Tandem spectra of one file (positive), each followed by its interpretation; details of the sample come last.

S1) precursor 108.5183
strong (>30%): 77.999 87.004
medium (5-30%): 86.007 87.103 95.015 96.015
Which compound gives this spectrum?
No confident match or formula. Elutes at 6.3 min.

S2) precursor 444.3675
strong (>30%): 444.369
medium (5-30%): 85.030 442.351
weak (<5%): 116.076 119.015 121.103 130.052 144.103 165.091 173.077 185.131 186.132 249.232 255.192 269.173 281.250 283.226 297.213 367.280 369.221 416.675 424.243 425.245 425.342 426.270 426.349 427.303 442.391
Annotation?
Level 3: CAR 18:0;O | C25H49NO5 | [M+H]+. Elutes at 6.5 min.
Peaks:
  85.030 = C4H5O2+
  144.103 = C7H14NO2+
  165.091 = C10H13O2+
  185.131 = C14H17+
  281.250 = C18H33O2+ loss of C7H17NO3
  283.226 = C17H31O3+ loss of C8H19NO2
  367.280 = C22H39O4+ loss of C3H11NO
  444.369 = precursor

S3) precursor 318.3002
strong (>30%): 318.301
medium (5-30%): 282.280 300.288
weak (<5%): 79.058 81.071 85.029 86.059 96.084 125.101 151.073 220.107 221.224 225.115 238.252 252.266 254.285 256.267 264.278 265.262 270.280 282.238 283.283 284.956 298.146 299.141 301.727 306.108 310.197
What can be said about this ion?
Composition C18H40NO3+; not identified further. Confidence 0.96. Elutes at 6.6 min.
Peaks:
  81.071 = C6H9+
  85.029 = C4H5O2+
  86.059 = C4H8NO+
  238.252 = C16H32N+ loss of C2H8O3
  252.266 = C17H34N+ loss of CH6O3
  254.285 = C17H36N+ loss of CH2O2 + H2O
  270.280 = C17H36NO+ loss of CH4O2
  282.280 = C18H36NO+ loss of 2 H2O
  300.288 = C18H38NO2+ loss of H2O
  318.301 = precursor

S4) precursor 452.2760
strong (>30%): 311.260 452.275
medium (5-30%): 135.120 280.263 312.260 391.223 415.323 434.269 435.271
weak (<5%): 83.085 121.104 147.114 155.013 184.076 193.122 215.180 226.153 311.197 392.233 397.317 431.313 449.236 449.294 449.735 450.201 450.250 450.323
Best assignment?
Level 3: LPE 16:1 | C21H42NO7P | [M+H]+. Elutes at 6.7 min.
Peaks:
  215.180 = C16H23+
  280.263 = C18H34NO+ loss of C3H9O6P
  311.260 = C19H35O3+ loss of C2H8NO4P
  391.223 = C19H36O6P+ loss of C2H7NO
  434.269 = C21H41NO6P+ loss of H2O
  452.275 = precursor

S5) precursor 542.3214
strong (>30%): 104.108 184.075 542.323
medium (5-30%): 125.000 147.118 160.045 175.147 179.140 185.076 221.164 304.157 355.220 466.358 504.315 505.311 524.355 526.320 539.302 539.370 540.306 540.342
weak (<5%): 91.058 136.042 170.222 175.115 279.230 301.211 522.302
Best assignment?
Lipid: LPC 20:5 (C28H48NO7P, [M+H]+). Elutes at 6.7 min.
Peaks:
  104.108 = C5H14NO+
  125.000 = C2H6O4P+
  147.118 = C11H15+
  175.147 = C13H19+
  279.230 = C18H31O2+
  542.323 = precursor

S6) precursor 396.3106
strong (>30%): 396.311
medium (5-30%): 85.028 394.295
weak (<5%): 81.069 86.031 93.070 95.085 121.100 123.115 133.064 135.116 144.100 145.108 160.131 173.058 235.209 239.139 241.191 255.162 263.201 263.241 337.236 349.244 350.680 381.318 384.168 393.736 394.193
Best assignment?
Level 3: CAR 16:2 | C23H41NO4 | [M+H]+. Elutes at 6.8 min.
Peaks:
  85.028 = C4H5O2+
  93.070 = C7H9+
  121.100 = C9H13+
  133.064 = C9H9O+
  135.116 = C10H15+
  263.201 = C17H27O2+ loss of C6H15NO2
  337.236 = C20H33O4+ loss of C3H9N
  396.311 = precursor

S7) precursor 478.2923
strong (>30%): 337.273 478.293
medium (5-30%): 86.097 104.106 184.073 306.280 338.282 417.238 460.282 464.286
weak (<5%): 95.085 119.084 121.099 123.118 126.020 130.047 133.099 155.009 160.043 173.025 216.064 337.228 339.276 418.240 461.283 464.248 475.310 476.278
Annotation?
Composition C23H45NO7P+; not identified further. Likely class: Glycerophospholipids. Confidence 1.00. Elutes at 7.1 min.
Peaks:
  86.097 = C5H12N+
  95.085 = C7H11+
  104.106 = C5H14NO+
  126.020 = C5H4NO3+
  155.009 = C3H8O5P+
  184.073 = C5H15NO4P+
  306.280 = C20H36NO+ loss of C3H9O6P
  337.273 = C21H37O3+ loss of C2H8NO4P
  338.282 = C17H41NO3P+ loss of C6H4O4
  417.238 = C21H38O6P+ loss of C2H7NO
  460.282 = C23H43NO6P+ loss of H2O
  478.293 = precursor

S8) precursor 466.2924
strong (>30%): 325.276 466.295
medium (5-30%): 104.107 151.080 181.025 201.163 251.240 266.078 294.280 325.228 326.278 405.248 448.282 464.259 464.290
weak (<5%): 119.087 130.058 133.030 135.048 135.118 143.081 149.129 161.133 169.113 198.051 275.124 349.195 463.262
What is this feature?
Level 3: LPE 17:1 | C22H44NO7P | [M+H]+. Elutes at 7.2 min.
Peaks:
  135.118 = C10H15+
  161.133 = C12H17+
  181.025 = C5H10O5P+
  201.163 = C15H21+
  266.078 = C9H17NO6P+
  294.280 = C19H36NO+ loss of C3H9O6P
  325.276 = C20H37O3+ loss of C2H8NO4P
  448.282 = C22H43NO6P+ loss of H2O
  466.295 = precursor

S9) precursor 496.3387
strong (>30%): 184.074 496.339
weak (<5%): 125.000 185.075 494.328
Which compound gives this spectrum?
Composition C24H51NO7P+; not identified further. Confidence 0.99. Elutes at 7.2 min.

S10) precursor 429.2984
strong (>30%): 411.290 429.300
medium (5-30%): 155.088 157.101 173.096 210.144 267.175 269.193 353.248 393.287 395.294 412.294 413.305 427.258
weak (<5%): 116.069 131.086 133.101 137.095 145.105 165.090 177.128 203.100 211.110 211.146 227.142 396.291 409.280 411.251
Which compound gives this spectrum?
Composition C27H41O4+; not identified further. Confidence 0.90. Elutes at 7.3 min.
Peaks:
  131.086 = C10H11+
  133.101 = C10H13+
  137.095 = C9H13O+
  157.101 = C12H13+
  165.090 = C10H13O2+
  173.096 = C12H13O+
  177.128 = C12H17O+
  211.110 = C15H15O+
  211.146 = C16H19+
  227.142 = C16H19O+
  267.175 = C19H23O+ loss of C8H18O3
  269.193 = C19H25O+ loss of C8H16O3
  353.248 = C24H33O2+ loss of C3H8O2
  411.290 = C27H39O3+ loss of H2O
  429.300 = precursor

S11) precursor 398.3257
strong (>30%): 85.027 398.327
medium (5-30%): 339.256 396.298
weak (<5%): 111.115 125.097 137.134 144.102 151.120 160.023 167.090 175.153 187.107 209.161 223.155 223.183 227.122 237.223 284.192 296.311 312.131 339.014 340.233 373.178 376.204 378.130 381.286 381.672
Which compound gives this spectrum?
acylcarnitine; CAR 16:1; C23H43NO4; [M+H]+. Elutes at 7.3 min.
Peaks:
  85.027 = C4H5O2+
  125.097 = C8H13O+
  144.102 = C7H14NO2+
  237.223 = C16H29O+ loss of C7H15NO3
  339.256 = C20H35O4+ loss of C3H9N
  398.327 = precursor

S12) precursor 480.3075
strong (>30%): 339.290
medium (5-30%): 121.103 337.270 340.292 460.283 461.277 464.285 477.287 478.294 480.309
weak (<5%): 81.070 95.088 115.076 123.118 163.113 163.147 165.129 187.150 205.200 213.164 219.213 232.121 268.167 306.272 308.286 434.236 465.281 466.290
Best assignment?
Fragments are those of a lysophosphatidylethanolamine. Mass fits LPE 18:1, C23H46NO7P, as [M+H]+. Elutes at 7.4 min.
Peaks:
  81.070 = C6H9+
  121.103 = C9H13+
  163.147 = C12H19+
  219.213 = C16H27+
  339.290 = C21H39O3+ loss of C2H8NO4P
  480.309 = precursor

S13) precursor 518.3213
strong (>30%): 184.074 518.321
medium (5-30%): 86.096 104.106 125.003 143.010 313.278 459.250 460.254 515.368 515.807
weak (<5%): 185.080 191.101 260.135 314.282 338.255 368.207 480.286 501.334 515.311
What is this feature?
Composition C24H50NNaO7P+; not identified further. Likely class: Glycerophospholipids. Confidence 1.00. Elutes at 7.5 min.
Peaks:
  86.096 = C5H12N+
  104.106 = C5H14NO+
  459.250 = C21H41NaO7P+ loss of C3H9N
  518.321 = precursor

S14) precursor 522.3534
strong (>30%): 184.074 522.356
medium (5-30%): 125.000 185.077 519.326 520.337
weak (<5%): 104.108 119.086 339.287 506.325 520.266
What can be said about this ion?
LPC 18:1, C26H52NO7P, [M+H]+; lysophosphatidylcholine by its class-specific fragments. Elutes at 7.5 min.
Peaks:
  104.108 = C5H14NO+
  125.000 = C2H6O4P+
  522.356 = precursor

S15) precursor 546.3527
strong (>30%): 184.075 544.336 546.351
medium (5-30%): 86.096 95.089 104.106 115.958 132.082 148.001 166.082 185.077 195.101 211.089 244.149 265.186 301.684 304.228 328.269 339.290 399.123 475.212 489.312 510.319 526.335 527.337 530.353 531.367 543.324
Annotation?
Fragments are those of a lysophosphatidylcholine. Mass fits LPC 20:3, C28H52NO7P, as [M+H]+. Elutes at 7.6 min.
Peaks:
  86.096 = C5H12N+
  104.106 = C5H14NO+
  132.082 = C9H10N+
  195.101 = C11H15O3+
  304.228 = C19H30NO2+
  339.290 = C21H39O3+
  546.351 = precursor

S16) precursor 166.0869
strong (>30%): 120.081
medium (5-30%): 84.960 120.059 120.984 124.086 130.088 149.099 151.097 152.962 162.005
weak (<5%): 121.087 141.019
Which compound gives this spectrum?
C9H12NO2+; most likely C9H11NO2 as [M+H]+. No structure assigned. Confidence 0.94. Elutes at 7.6 min.
Candidates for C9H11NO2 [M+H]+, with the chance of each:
  Phenylalanine, NC(Cc1ccccc1)C(=O)O (0.16)
  2,3,5,6-tetrahydro-1H-indole-2-carboxylic acid, O=C(O)C1CC2=CCCC=C2N1 (0.03)
  not listed (0.81)
Peaks:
  120.081 = C8H10N+ loss of CH2O2

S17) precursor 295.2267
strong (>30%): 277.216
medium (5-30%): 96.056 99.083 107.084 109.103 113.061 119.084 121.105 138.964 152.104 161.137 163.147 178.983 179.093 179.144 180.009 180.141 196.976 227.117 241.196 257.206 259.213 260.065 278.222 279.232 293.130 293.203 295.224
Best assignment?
Composition C18H31O3+; not identified further. Confidence 0.99. Elutes at 7.7 min.
Peaks:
  107.084 = C8H11+ loss of C10H20O3
  113.061 = C6H9O2+ loss of C12H22O
  119.084 = C9H11+ loss of C9H20O3
  163.147 = C12H19+ loss of C6H12O3
  179.144 = C12H19O+ loss of C6H12O2
  241.196 = C18H25+ loss of 3 H2O
  277.216 = C18H29O2+ loss of H2O
  295.224 = precursor

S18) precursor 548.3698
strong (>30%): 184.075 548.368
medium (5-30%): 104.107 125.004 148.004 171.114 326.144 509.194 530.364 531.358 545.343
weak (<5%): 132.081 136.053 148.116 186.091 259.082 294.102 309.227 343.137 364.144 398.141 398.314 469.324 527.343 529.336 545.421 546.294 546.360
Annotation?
lysophosphatidylcholine; LPC 20:2; C28H54NO7P; [M+H]+. Elutes at 8.0 min.
Peaks:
  104.107 = C5H14NO+
  132.081 = C9H10N+
  186.091 = C12H12NO+
  469.324 = C23H50O7P+ loss of C5H5N
  530.364 = C28H53NO6P+ loss of H2O
  548.368 = precursor

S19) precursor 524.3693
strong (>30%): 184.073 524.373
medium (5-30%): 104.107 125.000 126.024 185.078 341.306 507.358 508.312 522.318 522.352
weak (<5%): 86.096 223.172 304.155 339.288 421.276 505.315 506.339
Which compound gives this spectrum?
Level 3: LPC 18:0 | C26H54NO7P | [M+H]+. Elutes at 8.1 min.
Peaks:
  86.096 = C5H12N+
  104.107 = C5H14NO+
  125.000 = C2H6O4P+
  184.073 = C5H15NO4P+
  341.306 = C21H41O3+ loss of C5H14NO4P
  524.373 = precursor

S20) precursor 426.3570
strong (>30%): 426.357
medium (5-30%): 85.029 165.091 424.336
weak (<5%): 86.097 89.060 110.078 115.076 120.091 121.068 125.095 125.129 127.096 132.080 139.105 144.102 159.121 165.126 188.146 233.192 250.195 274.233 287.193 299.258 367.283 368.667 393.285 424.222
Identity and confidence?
Lipid: CAR 18:1 (C25H47NO4, [M+H]+). Elutes at 8.2 min.
Peaks:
  85.029 = C4H5O2+
  86.097 = C5H12N+
  115.076 = C6H11O2+
  125.095 = C8H13O+
  132.080 = C9H10N+
  144.102 = C7H14NO2+
  165.091 = C10H13O2+
  165.126 = C11H17O+
  233.192 = C16H25O+ loss of C9H23NO3
  299.258 = C18H35O3+ loss of C7H13NO
  367.283 = C22H39O4+ loss of C3H9N
  426.357 = precursor

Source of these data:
Species: Mus musculus
Mass spectrometer: maXis
Genotype: Cd8a knockout
Extract: ethanol-water (9:1)
Material: feces
Strain: C57Bl/6
Method: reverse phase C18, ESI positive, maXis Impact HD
Time: 11 months
Antibiotics: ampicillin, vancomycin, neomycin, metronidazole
Health: NASH, obesity, HCC,CD8KO, ABX
Treatment: high-fat diet
Dataset: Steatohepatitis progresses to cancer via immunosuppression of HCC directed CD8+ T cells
